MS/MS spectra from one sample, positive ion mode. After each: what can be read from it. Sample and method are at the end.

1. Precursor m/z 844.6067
strong (>30%): 659.5978 [C43H79O4+ loss of C3H8NO6P]
medium (5-30%): 321.3166 [C22H41O+] 746.4993 [C39H73NO10P+ loss of C7H14]
weak (<5%): 69.0702 83.0857 87.9138 95.0857 97.1016 145.0847 231.7937 265.2536 321.1267 339.2896 550.0713 660.6045
Result: phosphatidylserine; PS 40:2; C46H86NO10P; [M+H]+.

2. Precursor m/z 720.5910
strong (>30%): 184.0734 [C5H15NO4P+]
medium (5-30%): 59.0606
weak (<5%): 669.3911
Result: ether phosphatidylcholine; PC O-32:0; C40H82NO7P; [M+H]+.

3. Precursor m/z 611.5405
strong (>30%): 307.2995 [C21H39O+]
medium (5-30%): 81.0699 [C6H9+] 91.9826 93.0701 [C7H9+] 95.0857 [C7H11+] 97.0653 [C6H9O+] 121.1013 [C9H13+]
Result: Ion formula probably C41H71O3+. This ion alone may not settle the call. Confidence 0.78.

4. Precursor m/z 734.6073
strong (>30%): 184.0735 [C5H15NO4P+]
weak (<5%): 734.5992 [precursor]
Result: Ion C41H85NO7P+, likely [M+H]+ of C41H84NO7P; structure open. Class: Glycerophospholipids. Confidence 0.98.

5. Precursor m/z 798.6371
strong (>30%): 184.0736 [C5H15NO4P+]
weak (<5%): 86.0966 185.0768 657.5735 798.6380 [precursor]
Result: Ion C46H89NO7P+, likely [M+H]+ of C46H88NO7P; structure open. Class: Glycerophospholipids. Confidence 0.99.

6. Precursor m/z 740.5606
strong (>30%): 363.2898 [C23H39O3+] 378.2771 [C19H41NO4P+]
medium (5-30%): 81.0702 [C6H9+] 88.1121 [C5H14N+] 93.0698 [C7H9+] 95.0856 [C7H11+] 96.0858 172.8833 181.8222 302.1907 [C22H24N+] 367.2520 569.0547 570.2661
Result: Composition C42H79NO7P+; not identified further. Class: Glycerophospholipids. Confidence 0.99.

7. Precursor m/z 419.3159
strong (>30%): 57.0703 [C4H9+] 71.0858 [C5H11+] 85.1013 [C6H13+] 149.0235 [C8H5O3+]
weak (<5%): 69.9629 112.0334 127.1486 177.0880 207.0985 391.0694
Result: Level 4: C26H43O4+.

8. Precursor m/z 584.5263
strong (>30%): 285.2429 [C17H33O3+] 339.2892 [C21H39O3+] 549.4875 [C35H65O4+ loss of H2O + NH3]
medium (5-30%): 95.0854 [C7H11+] 194.8986 224.7807 311.2563 313.2743 [C19H37O3+] 435.8342 507.0612 509.0324
Result: Head-group and chain ions give diacylglycerol: DG 14:0_18:1, C35H66O5, [M+NH4]+. Chain lengths come from the fragments; sn-positions and double-bond positions are open.

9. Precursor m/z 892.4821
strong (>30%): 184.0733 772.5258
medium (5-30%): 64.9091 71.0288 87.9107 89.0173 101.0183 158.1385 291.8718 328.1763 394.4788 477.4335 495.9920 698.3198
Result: Unassigned.

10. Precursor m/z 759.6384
strong (>30%): 184.0736 [C5H15NO4P+]
weak (<5%): 86.0967 618.5552
Result: [M+H]+ of SM 38:1;O2, C43H87N2O6P. Confidence 1.00.

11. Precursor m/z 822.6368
strong (>30%): 184.0736 [C5H15NO4P+]
Result: [M+H]+ of PC O-40:5, C48H88NO7P (rule-based lipid annotation). Only the total of carbons and double bonds is known.

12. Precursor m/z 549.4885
strong (>30%): 549.4856 [precursor]
medium (5-30%): 81.0699 [C6H9+] 95.0858 [C7H11+] 109.1013 [C8H13+] 188.8154
Result: Composition C35H65O4+; not identified further. Class: Glycerolipids. Confidence 0.98.

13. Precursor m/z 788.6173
strong (>30%): 184.0736 [C5H15NO4P+]
weak (<5%): 788.6189 [precursor]
Result: Ion C44H87NO8P+, likely [M+H]+ of C44H86NO8P; structure open. Class: Glycerophospholipids. Confidence 0.99.

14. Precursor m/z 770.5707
strong (>30%): 184.0736 [C5H15NO4P+] 629.5512 [C41H73O4+ loss of C2H8NO4P]
weak (<5%): 57.0703 71.0859 81.0701 95.0857 109.1014 341.3056 630.5552
Result: Composition C43H81NO8P+; not identified further. Class: Glycerophospholipids. Confidence 1.00.

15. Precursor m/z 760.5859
strong (>30%): 184.0735 [C5H15NO4P+]
weak (<5%): 760.5826 [precursor]
Result: [M+H]+ of PC 34:1, C42H82NO8P (rule-based lipid annotation).

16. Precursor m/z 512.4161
strong (>30%): 59.0608 89.0598 [C4H9O2+] 133.0861 [C6H13O3+] 177.1131 [C8H17O4+] 327.2016 [C14H31O8+ loss of C12H27N]
medium (5-30%): 57.0702 [C4H9+] 71.0858 [C5H11+] 79.9278 116.0376 173.2119 256.2635 [C16H34NO+] 259.8735 283.1744 [C12H27O7+] 283.2629
Result: Composition C26H58NO8+; not identified further. Class: Organooxygen compounds. Confidence 0.99.

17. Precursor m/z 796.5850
strong (>30%): 184.0735 [C5H15NO4P+]
medium (5-30%): 655.5672 [C43H75O4+ loss of C2H8NO4P]
weak (<5%): 86.0964
Result: Composition C45H83NO8P+; not identified further. Class: Glycerophospholipids. Confidence 1.00.

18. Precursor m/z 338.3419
strong (>30%): 321.3151 [C22H41O+ loss of NH3] 338.3416 [precursor]
medium (5-30%): 57.0702 [C4H9+] 69.0700 [C5H9+] 71.0856 [C5H11+] 81.0700 [C6H9+] 83.0856 [C6H11+] 95.0854 [C7H11+] 97.1014 [C7H13+] 100.0757 [C5H10NO+] 109.1011 [C8H13+] 111.1167 [C8H15+] 114.0914 [C6H12NO+] 121.1011 [C9H13+] 125.1325 [C9H17+] 128.1069 [C7H14NO+] 135.1165 [C10H15+] 303.3050 [C22H39+ loss of H2O + NH3]
Result: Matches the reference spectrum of FA 22:1 amide: C22H43NO, ion [M+H]+. Compound class: fatty acid amide.

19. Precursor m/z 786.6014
strong (>30%): 184.0736 [C5H15NO4P+]
medium (5-30%): 185.0771
Result: Composition C44H85NO8P+; not identified further. Class: Glycerophospholipids. Confidence 1.00.

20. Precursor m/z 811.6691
strong (>30%): 184.0735 [C5H15NO4P+]
weak (<5%): 86.0966 146.9820 628.5385 752.5236
Result: [M+H]+ of SM 42:3;O2, C47H91N2O6P. Confidence 0.99.

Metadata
Sample origin: Homo sapiens
MS platform: Thermo Q Exactive Orbitrap
Sample: strain: LNCaP AI; extract: butanol-methanol (1:1); material: LNCaP AI cells; method: positive polarity, reversed-phase C18; chromatography: Reversed phase; Acquity CSH C18 (100 x 2.1mm, 1.7um)
Study: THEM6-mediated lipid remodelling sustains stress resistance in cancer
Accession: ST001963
